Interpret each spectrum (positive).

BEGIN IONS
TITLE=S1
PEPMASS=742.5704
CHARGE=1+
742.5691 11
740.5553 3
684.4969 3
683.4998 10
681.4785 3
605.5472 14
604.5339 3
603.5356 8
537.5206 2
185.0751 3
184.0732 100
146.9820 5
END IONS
Likely formula C42H80NO7P ([M+H]+, ion C42H81NO7P+). Class: Glycerophospholipids. Retention 8.9 min.
Annotated peaks: 742.5691: C42H81NO7P+ (precursor); 683.4998: C39H72O7P+ loss of C3H9N; 605.5472: C39H73O4+; 603.5356: C39H71O4+

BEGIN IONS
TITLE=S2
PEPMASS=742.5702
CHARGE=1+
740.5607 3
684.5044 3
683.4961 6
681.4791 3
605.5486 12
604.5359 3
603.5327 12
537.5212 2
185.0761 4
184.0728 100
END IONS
Likely formula C42H80NO7P ([M+H]+, ion C42H81NO7P+). Class: Glycerophospholipids. Retention 9.0 min.
Annotated peaks: 605.5486: C39H73O4+; 603.5327: C39H71O4+

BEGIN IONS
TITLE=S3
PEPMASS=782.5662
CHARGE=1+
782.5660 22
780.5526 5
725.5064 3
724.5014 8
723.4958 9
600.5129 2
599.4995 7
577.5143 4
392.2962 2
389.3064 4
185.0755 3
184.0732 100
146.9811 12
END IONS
The ion is C42H82NNaO8P+. Class: Glycerophospholipids. Retention 9.0 min.
Annotated peaks: 782.5660: C42H82NNaO8P+ (precursor); 146.9811: C2H5NaO4P+

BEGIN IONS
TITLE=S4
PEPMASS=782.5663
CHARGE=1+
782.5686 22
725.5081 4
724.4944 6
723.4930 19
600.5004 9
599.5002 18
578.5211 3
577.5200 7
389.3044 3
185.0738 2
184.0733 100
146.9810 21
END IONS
The ion is C42H82NNaO8P+. Class: Glycerophospholipids. Retention 9.1 min.
Annotated peaks: 782.5686: C42H82NNaO8P+ (precursor); 723.4930: C39H73NaO8P+ loss of C3H9N; 146.9810: C2H5NaO4P+

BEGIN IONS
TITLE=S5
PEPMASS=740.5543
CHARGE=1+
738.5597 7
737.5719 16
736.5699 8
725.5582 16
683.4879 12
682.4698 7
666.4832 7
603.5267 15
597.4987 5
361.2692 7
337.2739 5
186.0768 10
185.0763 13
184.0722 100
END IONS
Lipid: PC O-34:4 (C42H78NO7P, [M+H]+). Retention 9.2 min.
Annotated peaks: 683.4879: C38H70NO7P+•; 666.4832: C38H69NO6P+ loss of C4H10O; 597.4987: C36H70O4P+; 337.2739: C21H37O3+

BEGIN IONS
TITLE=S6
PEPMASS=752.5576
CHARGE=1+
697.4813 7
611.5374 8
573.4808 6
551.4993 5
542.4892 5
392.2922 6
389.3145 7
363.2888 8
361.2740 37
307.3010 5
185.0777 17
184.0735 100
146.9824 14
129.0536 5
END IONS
The ion is C43H79NO7P+. Class: Glycerophospholipids. Retention 9.4 min.
Annotated peaks: 611.5374: C41H71O3+; 363.2888: C23H39O3+; 361.2740: C23H37O3+; 129.0536: C6H9O3+

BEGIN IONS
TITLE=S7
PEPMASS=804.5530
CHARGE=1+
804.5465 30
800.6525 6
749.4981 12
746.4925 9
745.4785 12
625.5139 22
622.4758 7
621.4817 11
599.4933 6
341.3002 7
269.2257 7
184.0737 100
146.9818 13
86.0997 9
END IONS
Likely formula C46H78NO8P ([M+H]+, ion C46H79NO8P+). Class: Glycerophospholipids. Retention 9.4 min.
Annotated peaks: 804.5465: C46H79NO8P+ (precursor); 749.4981: C42H72NO8P+•; 745.4785: C43H70O8P+ loss of C3H9N; 621.4817: C34H70O7P+; 269.2257: C20H29+

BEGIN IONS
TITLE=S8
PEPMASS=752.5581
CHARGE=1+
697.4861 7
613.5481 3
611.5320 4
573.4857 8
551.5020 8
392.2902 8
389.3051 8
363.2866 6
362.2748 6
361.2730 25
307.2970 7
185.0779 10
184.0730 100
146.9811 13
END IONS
The ion is C43H79NO7P+. Class: Glycerophospholipids. Retention 9.5 min.
Annotated peaks: 573.4857: C37H65O4+; 551.5020: C35H67O4+; 392.2902: C20H43NO4P+; 389.3051: C25H41O3+; 361.2730: C23H37O3+

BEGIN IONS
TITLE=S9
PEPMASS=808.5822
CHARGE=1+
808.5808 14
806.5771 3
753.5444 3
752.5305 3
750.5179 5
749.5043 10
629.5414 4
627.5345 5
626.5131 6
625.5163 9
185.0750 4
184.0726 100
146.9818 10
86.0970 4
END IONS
The ion is C44H84NNaO8P+. Class: Glycerophospholipids. Another ion of the same compound would help confirm this. Retention 9.5 min.
Annotated peaks: 749.5043: C41H75NaO8P+ loss of C3H9N; 627.5345: C41H71O4+; 146.9818: C2H5NaO4P+

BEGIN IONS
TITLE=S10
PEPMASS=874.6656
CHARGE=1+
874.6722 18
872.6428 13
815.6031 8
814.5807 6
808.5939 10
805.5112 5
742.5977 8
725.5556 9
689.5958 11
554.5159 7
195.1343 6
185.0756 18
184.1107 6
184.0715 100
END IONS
ether phosphatidylcholine; PC O-44:7; C52H92NO7P; [M+H]+. Retention 9.6 min.
Annotated peaks: 874.6722: C52H93NO7P+ (precursor); 689.5958: C44H82O3P+; 184.1107: C13H14N+

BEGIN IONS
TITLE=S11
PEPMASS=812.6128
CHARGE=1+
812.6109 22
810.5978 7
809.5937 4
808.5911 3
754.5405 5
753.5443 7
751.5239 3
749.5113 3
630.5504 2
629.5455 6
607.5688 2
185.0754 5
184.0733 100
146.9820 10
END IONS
Likely formula C46H86NO8P ([M+H]+, ion C46H87NO8P+). Class: Glycerophospholipids. Retention 9.6 min.
Annotated peaks: 812.6109: C46H87NO8P+ (precursor); 753.5443: C43H78O8P+ loss of C3H9N

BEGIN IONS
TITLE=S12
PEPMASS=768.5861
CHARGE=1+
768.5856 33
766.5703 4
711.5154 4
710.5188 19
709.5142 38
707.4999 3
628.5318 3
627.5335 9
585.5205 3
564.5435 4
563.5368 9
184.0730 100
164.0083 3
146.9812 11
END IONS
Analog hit: PC 36:1 | [M+Na]+ | delta -42.0106 | -C2H2O. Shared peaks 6, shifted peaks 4. So [M+Na]+ of C42H84NO7P. The formula is firmer than the structure. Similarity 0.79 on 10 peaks. Retention 9.6 min.
Annotated peaks: 768.5856: C42H84NNaO7P+ (precursor); 709.5142: C39H75NaO7P+ loss of C3H9N; 146.9812: C2H5NaO4P+

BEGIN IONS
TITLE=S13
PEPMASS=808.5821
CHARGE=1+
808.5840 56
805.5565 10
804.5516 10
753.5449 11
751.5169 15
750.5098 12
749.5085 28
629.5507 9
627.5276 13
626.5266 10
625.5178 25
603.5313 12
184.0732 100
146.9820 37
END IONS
The ion is C44H84NNaO8P+. Class: Glycerophospholipids. Another ion of the same compound would help confirm this. Retention 9.6 min.
Annotated peaks: 808.5840: C44H84NNaO8P+ (precursor); 749.5085: C41H75NaO8P+ loss of C3H9N; 629.5507: C41H73O4+; 146.9820: C2H5NaO4P+

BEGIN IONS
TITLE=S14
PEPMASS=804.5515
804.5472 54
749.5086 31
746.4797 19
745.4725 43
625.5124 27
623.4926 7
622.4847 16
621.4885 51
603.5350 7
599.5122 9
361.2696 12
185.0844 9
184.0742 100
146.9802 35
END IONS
Unassigned. Retention 9.6 min.

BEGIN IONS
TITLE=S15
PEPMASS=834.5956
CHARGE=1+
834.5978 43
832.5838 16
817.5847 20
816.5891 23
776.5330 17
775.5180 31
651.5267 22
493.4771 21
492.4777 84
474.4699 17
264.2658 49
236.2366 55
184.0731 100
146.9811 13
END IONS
The ion is C46H86NNaO8P+. Class: Glycerophospholipids. Another ion of the same compound would help confirm this. Retention 9.6 min.
Annotated peaks: 834.5978: C46H86NNaO8P+ (precursor); 816.5891: C46H84NNaO7P+ loss of H2O; 776.5330: C43H78NaO8P+•; 493.4771: C36H61+; 492.4777: C32H62NO2+; 264.2658: C16H35NNa+; 236.2366: C16H30N+; 146.9811: C2H5NaO4P+

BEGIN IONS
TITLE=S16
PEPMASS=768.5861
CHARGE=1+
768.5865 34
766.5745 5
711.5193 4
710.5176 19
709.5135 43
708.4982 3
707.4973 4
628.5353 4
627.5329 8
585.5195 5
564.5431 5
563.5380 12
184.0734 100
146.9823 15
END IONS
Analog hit: PC 36:1 | [M+Na]+ | delta -42.0106 | -C2H2O. (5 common, 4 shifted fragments) Likely C42H84NO7P, observed as [M+Na]+. The link is tentative. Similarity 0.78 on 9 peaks. Retention 9.6 min.
Annotated peaks: 768.5865: C42H84NNaO7P+ (precursor); 709.5135: C39H75NaO7P+ loss of C3H9N; 585.5195: C37H70NaO3+; 146.9823: C2H5NaO4P+

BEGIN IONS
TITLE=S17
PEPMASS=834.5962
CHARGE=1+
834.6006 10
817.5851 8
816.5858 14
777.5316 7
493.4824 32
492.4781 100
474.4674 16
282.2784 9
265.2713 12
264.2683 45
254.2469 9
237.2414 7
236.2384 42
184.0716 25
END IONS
Likely formula C44H83NO13 ([M+H]+, ion C44H84NO13+). Class: Sphingolipids. Retention 9.6 min.
Annotated peaks: 834.6006: C44H84NO13+ (precursor); 777.5316: C41H77O13+ loss of C3H7N; 492.4781: C32H62NO2+; 474.4674: C32H60NO+; 282.2784: C18H36NO+; 264.2683: C18H34N+; 254.2469: C16H32NO+

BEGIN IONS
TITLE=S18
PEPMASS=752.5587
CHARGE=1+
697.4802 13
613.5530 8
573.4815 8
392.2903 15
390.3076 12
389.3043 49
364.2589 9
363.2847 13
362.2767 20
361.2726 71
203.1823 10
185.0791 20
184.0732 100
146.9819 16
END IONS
The ion is C43H79NO7P+. Class: Glycerophospholipids. Retention 9.9 min.
Annotated peaks: 613.5530: C41H73O3+; 392.2903: C20H43NO4P+; 389.3043: C25H41O3+; 364.2589: C18H39NO4P+; 361.2726: C23H37O3+

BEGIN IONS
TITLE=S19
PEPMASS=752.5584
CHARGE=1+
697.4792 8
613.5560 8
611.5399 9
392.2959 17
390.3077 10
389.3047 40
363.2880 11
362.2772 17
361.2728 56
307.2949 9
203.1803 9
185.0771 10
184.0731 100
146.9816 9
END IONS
The ion is C43H79NO7P+. Class: Glycerophospholipids. Retention 9.9 min.
Annotated peaks: 613.5560: C41H73O3+; 611.5399: C41H71O3+; 389.3047: C25H41O3+; 363.2880: C23H39O3+; 361.2728: C23H37O3+

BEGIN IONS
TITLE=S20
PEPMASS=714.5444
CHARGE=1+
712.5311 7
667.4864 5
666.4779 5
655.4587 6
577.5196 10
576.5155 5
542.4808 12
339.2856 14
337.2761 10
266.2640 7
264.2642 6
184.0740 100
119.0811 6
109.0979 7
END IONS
ether phosphatidylcholine; PC O-32:3; C40H76NO7P; [M+H]+. Retention 10.0 min.
Annotated peaks: 577.5196: C37H69O4+

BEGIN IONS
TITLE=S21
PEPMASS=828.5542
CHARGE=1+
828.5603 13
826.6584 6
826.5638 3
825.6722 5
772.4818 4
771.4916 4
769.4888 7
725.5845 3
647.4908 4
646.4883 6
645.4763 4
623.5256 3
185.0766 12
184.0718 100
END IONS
phosphatidylcholine; PC 40:9; C48H78NO8P; [M+H]+. Retention 10.0 min.
Annotated peaks: 828.5603: C48H79NO8P+ (precursor); 771.4916: C45H72O8P+ loss of C3H7N

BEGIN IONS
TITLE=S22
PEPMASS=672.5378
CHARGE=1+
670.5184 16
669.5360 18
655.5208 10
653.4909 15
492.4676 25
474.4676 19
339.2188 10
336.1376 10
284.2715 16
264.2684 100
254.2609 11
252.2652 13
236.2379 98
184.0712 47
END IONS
Lipid: HexCer 32:1;O2 (C38H73NO8, [M+H]+). Retention 10.1 min.
Annotated peaks: 492.4676: C36H60+•; 474.4676: C32H60NO+; 264.2684: C18H34N+

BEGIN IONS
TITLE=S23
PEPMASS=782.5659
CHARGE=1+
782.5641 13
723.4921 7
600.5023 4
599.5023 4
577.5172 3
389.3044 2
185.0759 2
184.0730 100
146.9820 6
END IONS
The ion is C42H82NNaO8P+. Class: Glycerophospholipids. Retention 10.1 min.
Annotated peaks: 782.5641: C42H82NNaO8P+ (precursor); 723.4921: C39H73NaO8P+ loss of C3H9N; 146.9820: C2H5NaO4P+

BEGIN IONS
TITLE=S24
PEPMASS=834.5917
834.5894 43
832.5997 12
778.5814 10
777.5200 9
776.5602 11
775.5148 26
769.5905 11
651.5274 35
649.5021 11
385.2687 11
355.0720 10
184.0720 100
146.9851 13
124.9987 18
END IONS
Unassigned. Retention 10.2 min.

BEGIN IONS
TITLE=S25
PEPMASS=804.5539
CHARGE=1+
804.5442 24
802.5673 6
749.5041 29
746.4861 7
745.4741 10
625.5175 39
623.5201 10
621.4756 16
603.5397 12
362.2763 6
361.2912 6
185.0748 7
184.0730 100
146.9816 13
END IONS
Likely formula C46H78NO8P ([M+H]+, ion C46H79NO8P+). Class: Glycerophospholipids. Retention 10.4 min.
Annotated peaks: 804.5442: C46H79NO8P+ (precursor); 623.5201: C45H67O+

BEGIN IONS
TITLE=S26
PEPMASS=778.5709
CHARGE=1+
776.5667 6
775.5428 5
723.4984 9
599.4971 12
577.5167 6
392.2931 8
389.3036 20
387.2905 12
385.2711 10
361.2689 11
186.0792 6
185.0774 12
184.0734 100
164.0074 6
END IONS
The ion is C45H81NO7P+. Class: Glycerophospholipids. Retention 10.4 min.
Annotated peaks: 577.5167: C37H69O4+; 389.3036: C25H41O3+; 385.2711: C18H42O6P+

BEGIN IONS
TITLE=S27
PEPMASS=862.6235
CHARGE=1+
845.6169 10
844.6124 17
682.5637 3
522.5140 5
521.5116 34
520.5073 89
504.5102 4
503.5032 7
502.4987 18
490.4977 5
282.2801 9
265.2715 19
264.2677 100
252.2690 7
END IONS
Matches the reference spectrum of Hex2Cer 18:1;O2/16:0: C46H87NO13, ion [M+H]+. Belongs to dihexosylceramide. Retention 10.5 min.
Annotated peaks: 845.6169: C46H87NO12+•; 844.6124: C46H86NO12+ loss of H2O; 520.5073: C34H66NO2+; 502.4987: C34H64NO+; 490.4977: C33H64NO+; 264.2677: C18H34N+; 252.2690: C17H34N+

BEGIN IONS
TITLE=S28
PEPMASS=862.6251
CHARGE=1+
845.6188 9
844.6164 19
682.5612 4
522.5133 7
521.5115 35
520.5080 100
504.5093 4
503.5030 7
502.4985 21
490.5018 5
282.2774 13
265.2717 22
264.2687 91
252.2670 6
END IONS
Lipid Hex2Cer 18:1;O2/16:0 (C46H87NO13, [M+H]+), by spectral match. Belongs to dihexosylceramide. Retention 10.6 min.
Annotated peaks: 844.6164: C46H86NO12+ loss of H2O; 682.5612: C40H76NO7+; 520.5080: C34H66NO2+; 502.4985: C34H64NO+; 282.2774: C18H36NO+; 264.2687: C18H34N+; 252.2670: C17H34N+

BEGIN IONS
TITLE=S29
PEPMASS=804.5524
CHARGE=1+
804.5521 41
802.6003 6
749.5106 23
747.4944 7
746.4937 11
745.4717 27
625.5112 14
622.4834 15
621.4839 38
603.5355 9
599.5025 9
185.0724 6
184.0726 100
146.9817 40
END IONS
The ion is C44H80NNaO8P+. Class: Glycerophospholipids. Retention 10.7 min.
Annotated peaks: 804.5521: C44H80NNaO8P+ (precursor); 603.5355: C39H71O4+; 146.9817: C2H5NaO4P+

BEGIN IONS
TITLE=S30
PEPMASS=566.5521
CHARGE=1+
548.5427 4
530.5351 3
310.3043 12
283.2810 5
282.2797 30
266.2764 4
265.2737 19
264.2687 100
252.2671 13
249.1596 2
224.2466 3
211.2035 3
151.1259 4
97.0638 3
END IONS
Head-group and chain ions give ceramide: Cer 18:1;O2/18:0, C36H71NO3, [M+H]+. Retention 10.9 min.
Annotated peaks: 282.2797: C18H36NO+; 264.2687: C18H34N+; 252.2671: C17H34N+

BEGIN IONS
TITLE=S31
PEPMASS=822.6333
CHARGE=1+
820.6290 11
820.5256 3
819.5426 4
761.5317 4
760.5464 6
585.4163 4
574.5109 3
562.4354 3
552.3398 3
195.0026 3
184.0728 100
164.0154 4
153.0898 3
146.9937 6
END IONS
ether phosphatidylcholine; PC O-40:5; C48H88NO7P; [M+H]+. Retention 10.9 min.

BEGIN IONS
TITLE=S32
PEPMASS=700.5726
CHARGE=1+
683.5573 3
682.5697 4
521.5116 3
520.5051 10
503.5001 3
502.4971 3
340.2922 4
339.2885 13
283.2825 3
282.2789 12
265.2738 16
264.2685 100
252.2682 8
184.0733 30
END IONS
Lipid: HexCer 18:1;O2/16:0 (C40H77NO8, [M+H]+). Retention 10.9 min.
Annotated peaks: 339.2885: C21H39O3+; 282.2789: C18H36NO+; 264.2685: C18H34N+; 252.2682: C17H34N+

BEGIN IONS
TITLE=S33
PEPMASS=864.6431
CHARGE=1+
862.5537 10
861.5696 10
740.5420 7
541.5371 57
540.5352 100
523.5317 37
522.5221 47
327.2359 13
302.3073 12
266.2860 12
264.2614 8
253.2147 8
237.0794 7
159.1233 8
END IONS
Likely formula C46H89NO13 ([M+H]+, ion C46H90NO13+). Class: Sphingolipids. Retention 11.0 min.
Annotated peaks: 540.5352: C34H70NO3+; 522.5221: C34H68NO2+; 253.2147: C16H29O2+

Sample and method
Species: Homo sapiens
Acquired on: maXis
Method: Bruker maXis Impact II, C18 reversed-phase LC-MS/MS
Material: sputum
Clinical group: cystic fibrosis
Extract: ethyl acetate and methanol
Study: Longitudinal CF Sputum Samples
